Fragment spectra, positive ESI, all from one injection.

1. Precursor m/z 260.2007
60.0451: 8.6 [C2H6NO+]
69.0705: 4.7 [C5H9+]
81.0704: 8.9 [C6H9+]
93.0702: 5.0 [C7H9+]
95.0860: 8.5 [C7H11+]
105.0703: 9.8 [C8H9+]
107.0858: 10.8 [C8H11+]
109.1013: 6.2 [C8H13+]
119.0857: 15.2 [C9H11+]
121.1013: 7.3
131.0857: 7.4
133.1012: 6.5
145.1012: 100.0
146.1046: 13.0
147.1174: 5.8
157.1011: 5.0
159.0809: 7.7 [C11H11O+]
159.1171: 17.1
171.1164: 4.0
173.1325: 12.0
197.1324: 8.1 [C15H17+ (loss of C2H9NO)]
201.1286: 6.2
201.1635: 16.8 [C15H21+ (loss of C2H5NO)]
203.1794: 8.7 [C15H23+ (loss of C2H3NO)]
215.1431: 22.2 [C15H19O+ (loss of C2H7N)]
216.1476: 4.0
217.1590: 5.9 [C15H21O+ (loss of C2H5N)]
218.1905: 6.2 [C15H24N+ (loss of C2H2O)]
243.1380: 6.2
260.2007: 30.6 [C17H26NO+ (precursor)]
What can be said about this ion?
The ion is C17H26NO+. (p = 0.93). RT 270 s.

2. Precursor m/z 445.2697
58.0658: 16.0 [C3H8N+]
60.0450: 30.5 [C2H6NO+]
73.0474: 16.1
74.0970: 65.4 [C4H12N+]
81.0705: 18.0 [C6H9+]
95.0857: 15.5 [C7H11+]
107.0857: 32.8 [C8H11+]
111.0919: 60.8 [C6H11N2+]
119.0854: 14.5 [C9H11+]
121.1012: 23.2
133.1012: 21.1
135.1169: 19.6
145.1011: 15.5
149.0960: 15.4 [C10H13O+]
157.1018: 17.9
159.1165: 14.9
187.1123: 14.1 [C13H15O+]
195.1167: 13.3 [C15H15+]
209.1322: 14.2 [C16H17+]
211.1476: 17.7 [C16H19+]
218.8906: 18.1
249.1635: 35.3 [C19H21+]
251.1789: 91.6 [C19H23+]
252.1823: 14.6
267.1742: 66.7 [C19H23O+]
268.1772: 15.8
269.1893: 22.6 [C19H25O+]
309.1845: 100.0 [C21H25O2+]
310.1850: 20.0
311.1993: 33.0
314.1748: 51.0 [C19H24NO3+]
327.1940: 20.0
329.2094: 21.0
368.2802: 25.4
369.2059: 27.9 [C23H29O4+ (loss of C2H8N2O)]
371.2332: 18.8 [C22H31N2O3+ (loss of C3H6O2)]
What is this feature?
The ion is C25H37N2O5+. This ion alone may not settle the call. (p = 0.93). RT 272 s.

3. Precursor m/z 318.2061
60.0450: 18.4 [C2H6NO+]
69.0705: 6.0 [C5H9+]
81.0704: 9.0 [C6H9+]
93.0705: 7.8 [C7H9+]
95.0860: 12.5 [C7H11+]
105.0702: 11.6 [C8H9+]
107.0858: 13.0 [C8H11+]
109.1015: 10.6 [C8H13+]
119.0857: 11.7 [C9H11+]
121.1013: 10.8
123.1165: 4.2
131.0855: 11.8
133.1009: 8.3
135.1169: 4.9
143.0854: 5.2 [C11H11+]
145.1012: 10.8
147.1167: 12.5
149.0962: 9.7 [C10H13O+]
150.0996: 7.0
157.1011: 21.3
159.1169: 9.8
161.1323: 4.5
171.1170: 9.0
173.1330: 5.0
199.1484: 4.2 [C15H19+]
201.1634: 9.2 [C15H21+]
203.1067: 5.9 [C13H15O2+]
203.1793: 13.3 [C15H23+]
213.1636: 100.0 [C16H21+]
214.1669: 19.9
215.1797: 11.8 [C16H23+]
259.1693: 21.2 [C17H23O2+ (loss of C2H5NO)]
260.1715: 4.5
262.2160: 9.4 [C17H28NO+ (loss of C2O2)]
272.2014: 23.1 [C18H26NO+ (loss of CH2O2)]
318.2088: 38.6 [C19H28NO3+ (precursor)]
Identity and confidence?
The ion is C19H28NO3+. (p = 0.99). RT 272 s.

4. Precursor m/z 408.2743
58.0658: 22.8
60.0450: 29.1
74.0970: 43.9
81.0705: 13.5 [C6H9+]
93.0702: 11.7 [C7H9+]
95.0860: 17.1 [C7H11+]
100.0760: 14.6
105.0701: 10.2 [C8H9+]
107.0857: 16.3 [C8H11+]
109.1014: 16.6 [C8H13+]
119.0858: 12.0 [C9H11+]
121.1013: 23.7
131.0853: 9.9
133.1012: 18.0
145.1010: 17.7
147.0805: 18.0 [C10H11O+]
147.1168: 22.6
149.0960: 36.2 [C10H13O+]
157.1010: 15.0
159.1167: 12.5
161.1326: 8.9
171.1168: 15.4
197.1325: 11.7 [C15H17+]
201.1644: 9.4 [C15H21+]
211.1480: 11.8 [C16H19+]
215.1431: 8.7 [C15H19O+]
229.1586: 9.4 [C16H21O+]
243.2110: 10.7 [C18H27+]
251.1791: 11.2
253.1947: 28.3
271.2053: 42.5 [C19H27O+]
272.2094: 8.7
297.1839: 16.7
313.2160: 17.9 [C21H29O2+ (loss of C2H9NO3)]
331.2277: 14.4 [C21H31O3+ (loss of C2H7NO2)]
408.2754: 100.0 [C23H38NO5+ (precursor)]
What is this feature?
The ion is C23H38NO5+. (p = 0.99). RT 273 s.

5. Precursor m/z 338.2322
57.0706: 9.1 [C4H9+]
60.0450: 43.7 [C2H6NO+]
69.0704: 5.0 [C5H9+]
74.0970: 100.0 [C4H12N+]
81.0704: 10.1 [C6H9+]
85.0654: 6.6 [C5H9O+]
93.0703: 7.7 [C7H9+]
95.0859: 9.8 [C7H11+]
105.0701: 6.0 [C8H9+]
107.0858: 9.0 [C8H11+]
109.1016: 9.8 [C8H13+]
119.0856: 8.7 [C9H11+]
121.1014: 11.6
131.0857: 4.9
133.1017: 5.8
135.1168: 4.4
145.1012: 11.3
147.1171: 6.1
149.0960: 4.5 [C10H13O+]
159.1172: 9.7
161.1329: 5.9
171.1165: 4.9
173.1323: 4.3
175.1484: 4.1 [C13H19+]
185.1321: 6.1
197.1323: 4.8
201.1637: 13.2 [C15H21+]
215.1421: 4.4
219.1745: 7.8 [C15H23O+]
224.1646: 22.2 [C13H22NO2+]
225.1668: 6.5
231.1381: 5.1
243.1755: 4.2 [C17H23O+ (loss of C2H9NO3)]
259.1331: 4.3
261.1841: 7.1
278.2112: 19.0 [C17H28NO2+ (loss of C2H4O2)]
Identity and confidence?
The ion is C19H32NO4+. (p = 1.00). RT 274 s.

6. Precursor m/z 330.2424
60.0451: 28.1
74.0971: 10.8
81.0704: 14.6 [C6H9+]
93.0703: 17.7 [C7H9+]
95.0860: 22.2 [C7H11+]
105.0702: 14.5 [C8H9+]
107.0859: 27.4 [C8H11+]
109.1014: 44.8 [C8H13+]
119.0857: 21.1 [C9H11+]
121.1014: 46.4
123.1170: 20.9
131.0856: 32.0
133.1013: 22.1
135.1168: 15.2
143.0854: 13.1 [C11H11+]
145.1012: 23.7
147.1167: 27.3
149.0961: 100.0 [C10H13O+]
157.1013: 14.3
159.1168: 22.5
161.1326: 13.0
171.1168: 25.1
173.1326: 21.1
175.1118: 14.6 [C12H15O+]
185.1326: 10.7
189.1277: 15.3
197.1326: 15.1 [C15H17+]
199.1481: 19.9 [C15H19+]
211.1479: 13.0
253.1948: 85.4 [C19H25+ (loss of C2H7NO2)]
254.1978: 20.4
255.2106: 51.2 [C19H27+ (loss of C2H5NO2)]
269.1894: 12.5
271.2051: 38.0 [C19H27O+ (loss of C2H5NO)]
273.2207: 36.8
330.2421: 57.0 [C21H32NO2+ (precursor)]
Best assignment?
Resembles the [M+CH3CN+H]+ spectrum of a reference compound (C=CC1(C)C=C2C(O)CC3C(C)(C(=O)O)CCCC3(C)C2CC1, m/z 360.2533); the precursor differs by -CH2O. Formula C19H28O2, [M+CH3CN+H]+. The scaffold is a hypothesis. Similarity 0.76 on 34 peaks. RT 275 s.

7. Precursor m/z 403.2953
58.0658: 16.1 [C3H8N+]
60.0450: 25.9 [C2H6NO+]
74.0970: 13.6 [C4H12N+]
81.0703: 16.9 [C6H9+]
95.0859: 25.9 [C7H11+]
107.0858: 11.2 [C8H11+]
109.1014: 16.7 [C8H13+]
117.0700: 9.1 [C9H9+]
121.1013: 13.4
131.0855: 18.6
133.1011: 19.8
143.0855: 12.6 [C11H11+]
145.1010: 15.3
147.1167: 15.1
155.0853: 15.7 [C12H11+]
159.1167: 66.3
169.1011: 13.0 [C13H13+]
171.1167: 14.9
173.1323: 74.1
174.1358: 10.8
183.1167: 16.2 [C14H15+]
185.1323: 25.6
187.1481: 14.2 [C14H19+]
197.1322: 20.9 [C15H17+]
199.1480: 11.8 [C15H19+]
211.1479: 19.3 [C16H19+]
225.1635: 25.9 [C17H21+]
255.2104: 28.9 [C19H27+]
267.2098: 40.3
268.2132: 9.9
285.2209: 37.0 [C20H29O+]
286.2227: 10.5
302.2471: 20.0
303.2277: 9.6
344.2589: 20.4 [C22H34NO2+ (loss of C2H5NO)]
403.2951: 100.0 [C24H39N2O3+ (precursor)]
Annotation?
The ion is C24H39N2O3+. This ion alone may not settle the call. (p = 0.95). RT 275 s.

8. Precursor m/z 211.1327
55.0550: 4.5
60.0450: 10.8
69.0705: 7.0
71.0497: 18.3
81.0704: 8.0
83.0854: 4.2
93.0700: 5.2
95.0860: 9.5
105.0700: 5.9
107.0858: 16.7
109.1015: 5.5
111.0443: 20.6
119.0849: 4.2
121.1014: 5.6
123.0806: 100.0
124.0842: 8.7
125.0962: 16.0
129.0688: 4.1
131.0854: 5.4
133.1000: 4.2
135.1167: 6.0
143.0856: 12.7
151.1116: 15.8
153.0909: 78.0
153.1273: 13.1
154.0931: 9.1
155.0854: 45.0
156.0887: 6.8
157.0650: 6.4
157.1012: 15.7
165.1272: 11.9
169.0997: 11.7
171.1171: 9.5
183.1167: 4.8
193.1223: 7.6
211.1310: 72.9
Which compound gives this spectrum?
Unassigned. RT 276 s.

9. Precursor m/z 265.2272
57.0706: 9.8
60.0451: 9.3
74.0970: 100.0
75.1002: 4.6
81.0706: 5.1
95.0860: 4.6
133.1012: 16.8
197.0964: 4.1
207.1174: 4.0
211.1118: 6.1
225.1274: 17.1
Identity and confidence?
Unknown. RT 276 s.

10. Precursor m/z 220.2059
55.0498: 0.9
55.0548: 1.1 [C4H7+]
67.0547: 0.9 [C5H7+]
69.0705: 1.8 [C5H9+]
71.0495: 1.0
73.0471: 0.8
81.0705: 2.4 [C6H9+]
93.0702: 2.0 [C7H9+]
95.0858: 2.3 [C7H11+]
99.0442: 1.2
105.0700: 2.3 [C8H9+]
107.0857: 3.0 [C8H11+]
109.0649: 0.9
109.1014: 1.9 [C8H13+]
110.0967: 11.0 [C7H12N+]
119.0857: 6.3 [C9H11+]
120.0889: 0.9
121.1014: 1.8
123.0803: 1.1
133.1012: 2.5
135.1169: 1.5
145.1008: 1.3
147.1168: 3.8
150.1276: 11.4 [C10H16N+ (loss of C5H10)]
151.1308: 1.1
159.1171: 1.2
161.0956: 1.0
161.1325: 5.7
162.1357: 1.3
163.1121: 1.7
163.1480: 1.1 [C12H19+ (loss of C3H7N)]
175.1479: 1.1 [C13H19+ (loss of C2H7N)]
177.1273: 0.9
178.1591: 1.0 [C12H20N+ (loss of C3H6)]
203.1793: 5.3 [C15H23+ (loss of NH3)]
220.2057: 100.0 [C15H26N+ (precursor)]
What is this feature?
The ion is C15H26N+. (p = 0.99). RT 277 s.

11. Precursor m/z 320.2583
60.0451: 94.3 [C2H6NO+]
69.0705: 17.6 [C5H9+]
70.0657: 49.6 [C4H8N+]
74.0971: 33.3 [C4H12N+]
81.0704: 47.6 [C6H9+]
85.0652: 16.7 [C5H9O+]
93.0704: 42.6 [C7H9+]
95.0859: 65.7 [C7H11+]
99.0808: 16.6 [C6H11O+]
105.0703: 31.1 [C8H9+]
107.0858: 59.5 [C8H11+]
109.1015: 71.0 [C8H13+]
112.0760: 19.8 [C6H10NO+]
119.0858: 41.0 [C9H11+]
121.1013: 100.0
123.1170: 48.0
133.1012: 45.6
135.1169: 62.1
137.0958: 13.8 [C9H13O+]
145.1011: 20.3
147.1167: 62.3
149.1327: 24.2
151.1112: 13.8 [C10H15O+]
159.1166: 27.5
161.1324: 25.3
173.1325: 29.0
187.1481: 30.6 [C14H19+]
201.1646: 13.3 [C15H21+]
203.1794: 71.4 [C15H23+]
205.1954: 14.4 [C15H25+]
235.1684: 16.5
243.2105: 36.0 [C18H27+ (loss of C2H7NO2)]
261.2212: 19.2 [C18H29O+ (loss of C2H5NO)]
262.2162: 25.6 [C17H28NO+ (loss of C3H6O)]
302.2464: 17.4
320.2581: 64.0 [C20H34NO2+ (precursor)]
Which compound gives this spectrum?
The ion is C20H34NO2+. (p = 0.99). RT 278 s.

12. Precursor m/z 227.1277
55.0549: 18.3 [C4H7+]
60.0449: 9.7
67.0549: 21.1 [C5H7+]
69.0706: 15.2 [C5H9+]
79.0547: 22.6 [C6H7+]
81.0704: 33.2 [C6H9+]
83.0860: 17.0 [C6H11+]
93.0703: 37.9 [C7H9+]
95.0860: 55.4 [C7H11+]
105.0699: 12.1 [C8H9+]
107.0499: 12.6 [C7H7O+]
107.0859: 41.4 [C8H11+]
109.1015: 17.9 [C8H13+]
117.0697: 9.4 [C9H9+]
119.0858: 14.8 [C9H11+]
121.0647: 9.1 [C8H9O+]
121.1015: 25.0
131.0853: 9.5
135.1170: 74.4
136.1205: 9.7
143.0851: 12.5 [C11H11+ (loss of CH8O4)]
145.1010: 48.4
146.0957: 10.7
147.0803: 16.3 [C10H11O+ (loss of C2H8O3)]
157.1010: 11.9
159.0803: 12.3 [C11H11O+ (loss of CH8O3)]
163.1117: 100.0 [C11H15O+ (loss of CH2O2 + H2O)]
164.1153: 13.0
169.1007: 9.2
171.0803: 35.4
171.1169: 30.2
181.1220: 20.6 [C11H17O2+ (loss of CH2O2)]
183.1163: 9.4
185.0956: 10.9
185.1326: 12.4
188.1060: 19.3
Identity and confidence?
Ion C12H19O4+, likely [M+H]+ of C12H18O4; structure open. (p = 0.88). RT 279 s.

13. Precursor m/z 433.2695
57.0706: 16.1 [C4H9+]
58.0658: 42.5 [C3H8N+]
60.0451: 26.6 [C2H6NO+]
70.0658: 14.6 [C4H8N+]
74.0970: 100.0 [C4H12N+]
81.0705: 13.3 [C6H9+]
93.0701: 10.1 [C7H9+]
95.0858: 17.3 [C7H11+]
100.0759: 15.4 [C5H10NO+]
107.0857: 19.8 [C8H11+]
109.1014: 13.6 [C8H13+]
119.0858: 11.3 [C9H11+]
121.1015: 14.7
131.0857: 14.9
133.1008: 12.2
145.1011: 12.4
188.1066: 10.8 [C12H14NO+]
195.1173: 14.4 [C15H15+]
211.1479: 25.5 [C16H19+]
229.1588: 13.3 [C16H21O+]
230.1533: 14.9 [C15H20NO+]
251.1425: 10.1
251.1788: 42.9 [C19H23+]
253.1946: 19.0 [C19H25+]
269.1894: 59.5 [C19H25O+]
270.1912: 14.5
275.1636: 13.6 [C17H23O3+]
292.1902: 51.2 [C17H26NO3+]
293.1920: 10.1
297.1837: 27.1
299.1993: 12.6
315.1948: 82.6
316.1956: 24.2
334.2005: 37.5
335.2044: 10.2
433.2679: 63.4 [C24H37N2O5+ (precursor)]
Annotation?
The ion is C24H37N2O5+. This ion alone may not settle the call. (p = 0.92). RT 280 s.

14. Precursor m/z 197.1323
74.0970: 12.5
81.0702: 1.2 [C6H9+]
83.0858: 1.4 [C6H11+]
100.0759: 3.9
105.0703: 1.6 [C8H9+ (loss of C7H8)]
125.0028: 1.2
128.9507: 1.4
129.0699: 2.3 [C10H9+ (loss of C5H8)]
141.0700: 1.8 [C11H9+ (loss of C4H8)]
142.0772: 1.2
143.0855: 4.0 [C11H11+ (loss of C4H6)]
155.0855: 9.5 [C12H11+ (loss of C3H6)]
156.0918: 1.8
157.1013: 6.1
167.0857: 4.0 [C13H11+ (loss of C2H6)]
168.0917: 1.3
169.1011: 4.1 [C13H13+ (loss of C2H4)]
171.1167: 1.8
182.1089: 26.4 [C14H14+•]
183.1126: 4.8
197.1323: 100.0 [C15H17+ (precursor)]
Best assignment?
The ion is C15H17+. (p = 0.96). RT 282 s.

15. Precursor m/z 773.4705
336.2295: 10.4 [C21H31NNaO+]
380.2194: 33.2 [C22H31NNaO3+]
381.2224: 9.0
398.2298: 100.0 [C22H33NNaO4+]
399.2331: 27.6
400.2367: 4.0
Identity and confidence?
The ion is C44H66N2NaO8+. (p = 0.99). RT 283 s.

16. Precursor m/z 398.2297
60.0450: 32.9 [C2H6NO+]
74.0970: 36.3 [C4H12N+]
81.0704: 8.6 [C6H9+]
83.0860: 6.9 [C6H11+]
93.0699: 6.5 [C7H9+]
95.0859: 8.8 [C7H11+]
99.0808: 7.7 [C6H11O+]
107.0857: 13.0 [C8H11+]
109.1014: 9.4 [C8H13+]
117.0699: 8.5 [C9H9+]
121.1013: 15.7
131.0855: 13.3
133.1011: 9.8
143.0851: 6.1 [C11H11+]
145.1012: 6.0
147.1167: 12.2
157.1012: 7.3
159.1167: 80.2
171.1169: 10.2
173.1323: 92.4
185.1324: 37.9
197.1334: 6.0 [C15H17+]
199.1479: 18.9 [C15H19+]
213.1636: 12.7 [C16H21+]
223.1484: 11.0 [C17H19+]
255.2103: 72.3 [C19H27+]
265.1947: 12.1 [C20H25+]
283.2050: 54.2 [C20H27O+]
284.2008: 6.9 [C19H26NO+]
300.2314: 35.5
301.2155: 16.1 [C20H29O2+ (loss of C2H4NNaO2)]
336.2293: 16.8 [C21H31NNaO+ (loss of CH2O3)]
342.2423: 51.3
380.2191: 46.3 [C22H31NNaO3+ (loss of H2O)]
381.2221: 12.0
398.2296: 100.0 [C22H33NNaO4+ (precursor)]
Identity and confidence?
The ion is C22H33NNaO4+. This ion alone may not settle the call. (p = 0.91). RT 283 s.

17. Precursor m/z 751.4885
60.0450: 4.1 [C2H6NO+]
133.1010: 6.8
155.0851: 12.3 [C12H11+]
159.1161: 10.9
173.1320: 5.0
197.1322: 8.2 [C15H17+]
211.1480: 33.0 [C16H19+]
212.1508: 4.9
253.1947: 100.0 [C19H25+]
254.1979: 25.1
281.1892: 6.3
299.2002: 83.6 [C20H27O2+]
300.2036: 22.3
376.2484: 35.2 [C22H34NO4+]
377.1924: 13.9 [C16H29N2O8+]
377.2507: 10.3
378.1987: 4.4
Annotation?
The ion is C44H67N2O8+. This ion alone may not settle the call. (p = 0.97). RT 283 s.

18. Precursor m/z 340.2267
57.0705: 8.4 [C4H9+]
60.0449: 5.3 [C2H6NO+]
74.0970: 100.0 [C4H12N+]
75.1003: 4.5
85.0652: 4.4 [C5H9O+]
159.1167: 8.1
173.1327: 7.3
185.1326: 4.1
255.2105: 5.0 [C19H27+ (loss of C3H3NO2)]
300.2322: 4.1
340.2269: 72.9 [C22H30NO2+ (precursor)]
Identity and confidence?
The ion is C22H30NO2+. (p = 0.94). RT 285 s.

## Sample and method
Source given for the study: environmental samples
Acquired on: Q Exactive HF
Preparation in this study: Soil extracts analysed by LC-MS/MS on a Q Exactive HF in positive mode.
Setting: forest
Material: forest soil
Method: positive mode LC-MS/MS, Q Exactive HF
Project: Tuebingen Forest Soil Meta-Metabolome
